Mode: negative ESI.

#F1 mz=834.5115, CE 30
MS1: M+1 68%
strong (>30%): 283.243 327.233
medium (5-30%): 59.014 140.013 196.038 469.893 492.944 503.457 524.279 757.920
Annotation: phosphatidylethanolamine; PE 22:6_22:6; C49H74NO8P; [M-H]-. Elutes at 948 s.
Annotated peaks: 59.014 C2H3O2-; 140.013 C2H7NO4P-; 196.038 C5H11NO5P-; 283.243 C21H31-; 327.233 C22H31O2-

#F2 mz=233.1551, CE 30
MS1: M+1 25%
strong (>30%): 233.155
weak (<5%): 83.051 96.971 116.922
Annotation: The ion is C15H21O2-. Elutes at 965 s.
Annotated peaks: 83.051 C5H7O-; 233.155 C15H21O2- precursor

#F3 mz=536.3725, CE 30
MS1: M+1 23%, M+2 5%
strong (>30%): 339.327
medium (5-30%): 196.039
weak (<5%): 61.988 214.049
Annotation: Lipid: LPE 22:0 (C27H56NO7P, [M-H]-). Branching and the place of the chain on the backbone are not determined. Elutes at 877 s.
Annotated peaks: 196.039 C5H11NO5P-; 339.327 C22H43O2-

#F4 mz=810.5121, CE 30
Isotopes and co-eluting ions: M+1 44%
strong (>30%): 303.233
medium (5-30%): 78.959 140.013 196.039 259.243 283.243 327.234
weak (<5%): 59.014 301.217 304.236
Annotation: [M-H]- of PE 20:4_22:6, C47H74NO8P (rule-based lipid annotation). Elutes at 979 s.
Annotated peaks: 78.959 O3P-; 140.013 C2H7NO4P-; 196.039 C5H11NO5P-; 259.243 C19H31-; 283.243 C21H31-; 303.233 C20H31O2-; 327.234 C22H31O2-

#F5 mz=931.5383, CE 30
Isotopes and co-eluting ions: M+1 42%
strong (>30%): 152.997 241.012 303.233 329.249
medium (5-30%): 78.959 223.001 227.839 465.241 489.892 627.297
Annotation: Lipid: PI 20:4_22:5 (C51H81O13P, [M-H]-). Chain lengths come from the fragments; sn-positions and double-bond positions are open. Elutes at 945 s.
Annotated peaks: 78.959 O3P-; 152.997 C3H6O5P-; 223.001 C6H8O7P-; 241.012 C6H10O8P-; 303.233 C20H31O2-; 329.249 C22H33O2-; 465.241 C25H38O6P-; 627.297 C31H48O11P-

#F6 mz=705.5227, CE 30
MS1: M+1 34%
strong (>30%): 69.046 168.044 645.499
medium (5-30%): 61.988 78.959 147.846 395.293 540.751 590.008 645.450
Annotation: [M+HCOO]- of SM 31:1;O2, C36H73N2O6P (rule-based lipid annotation). Elutes at 927 s.
Annotated peaks: 69.046 C3H5N2-; 78.959 O3P-; 168.044 C4H11NO4P-; 645.450 C35H66O8P-; 645.499 C35H70N2O6P-

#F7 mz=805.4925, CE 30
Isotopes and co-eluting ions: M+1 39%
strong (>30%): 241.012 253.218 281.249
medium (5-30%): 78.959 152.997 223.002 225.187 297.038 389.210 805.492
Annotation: Likely formula C41H75O13P ([M-H]-, ion C41H74O13P-). Elutes at 948 s.
Annotated peaks: 78.959 O3P-; 152.997 C3H6O5P-; 223.002 C6H8O7P-; 225.187 C14H25O2-; 241.012 C6H10O8P-; 253.218 C16H29O2-; 281.249 C18H33O2-; 297.038 C9H14O9P-; 389.210 C19H34O6P-; 805.492 C41H74O13P- precursor

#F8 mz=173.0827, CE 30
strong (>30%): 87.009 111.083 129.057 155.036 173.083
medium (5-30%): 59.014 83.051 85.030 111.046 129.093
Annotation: Likely formula C8H14O4 ([M-H]-, ion C8H13O4-). Elutes at 912 s.
Annotated peaks: 59.014 C2H3O2-; 83.051 C5H7O-; 85.030 C4H5O2-; 87.009 C3H3O3-; 111.046 C6H7O2-; 111.083 C7H11O-; 129.057 C6H9O3-; 129.093 C7H13O2-; 173.083 C8H13O4- precursor

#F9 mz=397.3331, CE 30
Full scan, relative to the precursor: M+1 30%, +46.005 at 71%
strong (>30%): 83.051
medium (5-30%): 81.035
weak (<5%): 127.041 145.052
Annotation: Likely formula C24H46O4 ([M-H]-, ion C24H45O4-). Likely class: Fatty Acyls. Elutes at 918 s.
Annotated peaks: 81.035 C5H5O-; 83.051 C5H7O-
Ranked candidates for C24H46O4 [M-H]-: 6-octadecoxy-6-oxohexanoic acid, CCCCCCCCCCCCCCCCCCOC(=O)CCCCC(=O)O 0.07; 6-(16-methylheptadecoxy)-6-oxohexanoic acid, CC(C)CCCCCCCCCCCCCCCOC(=O)CCCCC(=O)O 0.06; 6-(2-heptylundecoxy)-6-oxohexanoic acid, CCCCCCCCCC(CCCCCCC)COC(=O)CCCCC(=O)O 0.04; CC(CCC(COC(=O)CCCCC(=O)O)C(C)CC(C)(C)C)CC(C)(C)C 0.04; something else 0.79

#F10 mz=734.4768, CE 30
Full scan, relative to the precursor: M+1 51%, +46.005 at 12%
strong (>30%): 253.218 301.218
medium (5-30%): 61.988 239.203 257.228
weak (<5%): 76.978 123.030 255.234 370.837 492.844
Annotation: Likely formula C41H70NO8P ([M-H]-, ion C41H69NO8P-). Elutes at 948 s.
Annotated peaks: 239.203 C15H27O2-; 253.218 C16H29O2-; 255.234 C16H31O2-; 257.228 C19H29-; 301.218 C20H29O2-

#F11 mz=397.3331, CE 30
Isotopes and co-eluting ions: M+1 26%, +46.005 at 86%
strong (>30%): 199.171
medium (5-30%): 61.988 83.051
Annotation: Likely formula C24H46O4 ([M-H]-, ion C24H45O4-). Elutes at 884 s.
Annotated peaks: 83.051 C5H7O-; 199.171 C12H23O2-
Ranked candidates for C24H46O4 [M-H]-: Dilauroyl peroxide, CCCCCCCCCCCC(=O)OOC(=O)CCCCCCCCCCC 0.46; 7-dodecanoyloxydodecanoic acid, CCCCCCCCCCCC(=O)OC(CCCCC)CCCCCC(=O)O 0.15; 3-dodecanoyloxydodecanoic acid, CCCCCCCCCCCC(=O)OC(CCCCCCCCC)CC(=O)O 0.14; 2-dodecanoyloxydodecanoic acid, CCCCCCCCCCCC(=O)OC(CCCCCCCCCC)C(=O)O 0.07; something else 0.18

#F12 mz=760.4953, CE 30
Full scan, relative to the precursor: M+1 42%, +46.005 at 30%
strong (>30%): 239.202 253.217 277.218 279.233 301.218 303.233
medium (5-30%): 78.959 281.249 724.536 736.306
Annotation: [M-H]- of PE 38:7, C43H72NO8P. Elutes at 968 s.
Annotated peaks: 78.959 O3P-; 239.202 C15H27O2-; 253.217 C16H29O2-; 277.218 C18H29O2-; 279.233 C18H31O2-; 281.249 C18H33O2-; 301.218 C20H29O2-; 303.233 C20H31O2-

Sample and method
Source: Homo sapiens
Acquired on: Thermo Q Exactive Orbitrap
Strain: MiaPaCa-2
Material: pancreatic cancer cells
Extract: methanol/MTBE/water lipid extraction (upper MTBE phase)
Sample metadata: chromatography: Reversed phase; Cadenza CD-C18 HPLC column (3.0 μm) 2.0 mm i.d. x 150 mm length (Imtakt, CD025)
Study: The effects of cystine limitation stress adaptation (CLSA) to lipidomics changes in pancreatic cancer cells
